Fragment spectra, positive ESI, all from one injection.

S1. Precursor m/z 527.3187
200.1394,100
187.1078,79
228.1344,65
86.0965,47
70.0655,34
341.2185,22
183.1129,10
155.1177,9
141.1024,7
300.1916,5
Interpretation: Main product ions: 228.1344 C10H18N3O3+, 200.1394 C9H18N3O2+, 187.1078 C8H15N2O3+. Likely formula C24H42N6O7 ([M+H]+, ion C24H43N6O7+). Likely class: Polypeptides. Retention 163 s.

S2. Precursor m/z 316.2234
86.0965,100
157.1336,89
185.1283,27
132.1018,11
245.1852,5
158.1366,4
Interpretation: Main product ions: 185.1283 C9H17N2O2+, 157.1336 C8H17N2O+, 132.1018 C6H14NO2+, 86.0965 C5H12N+. Likely formula C15H29N3O4 ([M+H]+, ion C15H30N3O4+). Retention 159 s.
Possible structures for C15H29N3O4 [M+H]+ (probability): Ala-Ile-Ile, CCC(C)C(NC(=O)C(NC(=O)C(C)N)C(C)CC)C(=O)O 8%; Ala-Ile-Leu, CCC(C)C(NC(=O)C(C)N)C(=O)NC(CC(C)C)C(=O)O 6%; Ala-Leu-Ile, CCC(C)C(NC(=O)C(CC(C)C)NC(=O)C(C)N)C(=O)O 5%; Ala-Leu-Leu, CC(C)CC(NC(=O)C(CC(C)C)NC(=O)C(C)N)C(=O)O 3%; none of these 78%

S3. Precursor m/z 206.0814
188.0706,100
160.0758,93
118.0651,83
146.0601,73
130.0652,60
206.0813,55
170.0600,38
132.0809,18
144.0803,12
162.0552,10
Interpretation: The precursor loses H2O (water) to 188.0706, H4O2 (two waters) to 170.0600, CH2O2 (formic acid (or H2O + CO)) to 160.0758. Characteristic ions: 130.0652 indolylmethyl (quinolinium). Putatively Indolelactic acid (C11H11NO3, [M+H]+): O=C(O)C(O)Cc1c[nH]c2ccccc12 Isomers are not excluded. Belongs to Organoheterocyclic compounds > Indoles and derivatives. Retention 164 s.

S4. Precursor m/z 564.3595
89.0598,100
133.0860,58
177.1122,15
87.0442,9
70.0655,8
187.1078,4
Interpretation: Peaks explained: 177.1122 C8H17O4+, 133.0860 C6H13O3+, 89.0598 C4H9O2+, 87.0442 C4H7O2+. The ion is C24H54NO13+. Retention 178 s.

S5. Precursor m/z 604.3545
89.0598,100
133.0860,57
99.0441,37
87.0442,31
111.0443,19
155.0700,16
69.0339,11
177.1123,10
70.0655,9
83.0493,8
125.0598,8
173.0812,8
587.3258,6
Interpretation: Assigned ions: 133.0860 C6H13O3+, 99.0441 C5H7O2+, 89.0598 C4H9O2+. Likely formula C26H50O14 ([M+NH4]+, ion C26H54NO14+). Retention 176 s.

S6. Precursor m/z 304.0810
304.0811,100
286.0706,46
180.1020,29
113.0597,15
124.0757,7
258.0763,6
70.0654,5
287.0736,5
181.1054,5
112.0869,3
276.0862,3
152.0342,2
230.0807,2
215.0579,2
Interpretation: Fragments: 286.0706 C15H12NO5+, 113.0597 C6H9O2+. The ion is C15H14NO6+. Retention 166 s.

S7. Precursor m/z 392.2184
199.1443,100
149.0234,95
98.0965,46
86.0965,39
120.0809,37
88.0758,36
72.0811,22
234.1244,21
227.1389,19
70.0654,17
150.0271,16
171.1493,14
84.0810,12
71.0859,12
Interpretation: Likely formula C20H29N3O5 ([M+H]+, ion C20H30N3O5+). Retention 167 s.

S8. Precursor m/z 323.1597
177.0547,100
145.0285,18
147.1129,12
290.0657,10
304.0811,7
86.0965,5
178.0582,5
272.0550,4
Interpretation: Fragment formulas: 177.0547 C10H9O3+, 145.0285 C9H5O2+. Likely formula C16H22N2O5 ([M+H]+, ion C16H23N2O5+). Likely class: Cinnamic acids and derivatives. Retention 163 s.
Possible structures for C16H22N2O5 [M+H]+ (probability): Feruloyl lysine, COc1cc(C=CC(=O)NCCCCC(N)C(=O)O)ccc1O (in silico) 12%; COc1cc(C=CC(=O)NC(CCCCN)C(=O)O)ccc1O (in silico) 3%; none of these 85%

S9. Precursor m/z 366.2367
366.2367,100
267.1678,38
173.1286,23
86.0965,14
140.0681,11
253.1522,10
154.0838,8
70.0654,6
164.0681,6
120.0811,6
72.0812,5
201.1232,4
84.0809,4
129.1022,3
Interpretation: Main product ions: 267.1678 C12H24N2NaO3+, 253.1522 C11H22N2NaO3+, 173.1286 C8H17N2O2+, 154.0838 C6H13NNaO2+, 140.0681 C5H11NNaO2+, 86.0965 C5H12N+. Likely formula C17H33N3O4 ([M+Na]+, ion C17H33N3NaO4+). Retention 171 s.

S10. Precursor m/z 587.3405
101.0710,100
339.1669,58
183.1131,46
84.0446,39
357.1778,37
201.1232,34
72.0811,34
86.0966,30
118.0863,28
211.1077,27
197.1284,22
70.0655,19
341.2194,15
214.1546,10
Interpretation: Fragments: 339.1669 C15H23N4O5+, 183.1131 C9H15N2O2+, 101.0710 C4H9N2O+, 84.0446 C4H6NO+. Likely formula C26H46N6O9 ([M+H]+, ion C26H47N6O9+). Likely class: Carboxylic acids and derivatives. Retention 170 s.

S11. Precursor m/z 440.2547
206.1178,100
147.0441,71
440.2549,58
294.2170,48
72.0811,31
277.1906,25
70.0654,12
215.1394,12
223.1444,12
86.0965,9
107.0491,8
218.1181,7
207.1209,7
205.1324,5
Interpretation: Main product ions: 206.1178 C12H16NO2+, 147.0441 C9H7O2+. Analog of Dicoumaroyl Spermidine (O=C(C=Cc1ccc(O)cc1)NCCCCNCCCNC(=O)C=Cc1ccc(O)cc1); mass difference +2.0157, +H2. That gives C25H33N3O4 ([M+H]+). The scaffold is a hypothesis. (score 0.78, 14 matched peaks). Retention 174 s.

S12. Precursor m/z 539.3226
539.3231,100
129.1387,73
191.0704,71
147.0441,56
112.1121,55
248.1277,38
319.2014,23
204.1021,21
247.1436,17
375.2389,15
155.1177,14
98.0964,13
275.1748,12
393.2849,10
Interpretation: Likely formula C30H42N4O5 ([M+H]+, ion C30H43N4O5+). Retention 164 s.
Possible structures for C30H42N4O5 [M+H]+ (probability): COc1ccc(C=CC(=O)N2CCCCNCCCNC(c3ccc(O)cc3)CC(=O)NCCC2)cc1OC (in silico) 13%; none of these 87%

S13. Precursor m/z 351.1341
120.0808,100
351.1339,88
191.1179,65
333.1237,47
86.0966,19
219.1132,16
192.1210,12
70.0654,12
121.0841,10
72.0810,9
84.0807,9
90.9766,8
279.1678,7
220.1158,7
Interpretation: Fragments: 333.1237 C20H17N2O3+, 219.1132 C12H15N2O2+, 120.0808 C8H10N+, 84.0807 C5H10N+, 72.0810 C4H10N+, 70.0654 C4H8N+. Formula C20H18N2O4 ([M+H]+), rings plus double bonds: 13. No structure assigned. Retention 177 s.

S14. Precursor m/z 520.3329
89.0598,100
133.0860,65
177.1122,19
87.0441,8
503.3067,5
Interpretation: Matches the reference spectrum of undecaethylene glycol. Formula C22H46O12, ion [M+NH4]+, structure OCCOCCOCCOCCOCCOCCOCCOCCOCCOCCOCCO. Stereochemistry is not determined. Belongs to Organic oxygen compounds / Organooxygen compounds. Retention 172 s.

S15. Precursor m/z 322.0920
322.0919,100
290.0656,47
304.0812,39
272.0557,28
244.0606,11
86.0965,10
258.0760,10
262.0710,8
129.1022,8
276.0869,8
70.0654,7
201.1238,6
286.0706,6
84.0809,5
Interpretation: Assigned ions: 304.0812 C15H14NO6+, 290.0656 C14H12NO6+, 272.0557 C14H10NO5+, 244.0606 C13H10NO4+. Likely formula C15H15NO7 ([M+H]+, ion C15H16NO7+). Retention 165 s.

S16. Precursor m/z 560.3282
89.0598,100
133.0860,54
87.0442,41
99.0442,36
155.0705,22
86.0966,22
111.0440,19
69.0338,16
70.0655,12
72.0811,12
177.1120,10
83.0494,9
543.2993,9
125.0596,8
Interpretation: Fragment formulas: 133.0860 C6H13O3+, 99.0442 C5H7O2+, 89.0598 C4H9O2+, 87.0442 C4H7O2+. The ion is C24H50NO13+. Retention 170 s.

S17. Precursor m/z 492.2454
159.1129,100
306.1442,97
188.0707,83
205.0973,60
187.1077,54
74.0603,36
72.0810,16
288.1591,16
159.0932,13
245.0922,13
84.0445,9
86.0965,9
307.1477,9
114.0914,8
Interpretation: Peaks explained: 306.1442 C15H20N3O4+, 205.0973 C11H13N2O2+, 188.0707 C11H10NO2+, 159.1129 C7H15N2O2+. Likely formula C23H33N5O7 ([M+H]+, ion C23H34N5O7+). Retention 166 s.
Possible structures for C23H33N5O7 [M+H]+ (probability): CC(C)C(NC(=O)C(N)CO)C(=O)NC(C(=O)NC(Cc1c[nH]c2ccccc12)C(=O)O)C(C)O (in silico) 21%; none of these 79%

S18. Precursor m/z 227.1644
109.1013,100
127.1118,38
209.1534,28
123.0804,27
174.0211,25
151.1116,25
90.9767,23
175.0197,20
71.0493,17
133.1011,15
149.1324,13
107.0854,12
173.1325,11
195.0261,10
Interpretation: Peaks explained: 209.1534 C13H21O2+, 127.1118 C8H15O+, 109.1013 C8H13+. The ion is C13H23O3+. Retention 178 s.

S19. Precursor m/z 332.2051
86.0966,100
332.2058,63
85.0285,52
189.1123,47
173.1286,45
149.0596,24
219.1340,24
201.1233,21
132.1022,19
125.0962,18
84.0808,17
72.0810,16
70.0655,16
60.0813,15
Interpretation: Assigned ions: 189.1123 C9H17O4+, 149.0596 C9H9O2+, 132.1022 C6H14NO2+, 125.0962 C8H13O+, 86.0966 C5H12N+, 85.0285 C4H5O2+. Level 3: CAR 9:1;O2 | C16H29NO6 | [M+H]+. Only the carbons, unsaturation and extra oxygens of the chain are known. Retention 165 s.

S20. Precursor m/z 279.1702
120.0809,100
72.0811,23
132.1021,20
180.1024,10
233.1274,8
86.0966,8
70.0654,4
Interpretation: Main product ions: 132.1021 C6H14NO2+, 120.0809 C8H10N+, 72.0811 C4H10N+. Likely formula C15H22N2O3 ([M+H]+, ion C15H23N2O3+). Likely class: Carboxylic acids and derivatives. Retention 173 s.

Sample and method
Organism: Homo sapiens
Acquired on: Q Exactive
Preparation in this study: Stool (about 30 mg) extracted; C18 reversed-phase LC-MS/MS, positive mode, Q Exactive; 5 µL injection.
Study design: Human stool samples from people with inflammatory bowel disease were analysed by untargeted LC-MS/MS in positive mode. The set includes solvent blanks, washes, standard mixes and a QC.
Material: feces
Clinical group: inflammatory bowel disease
Method: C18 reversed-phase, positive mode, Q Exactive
Study: SEED - Hyperbaric
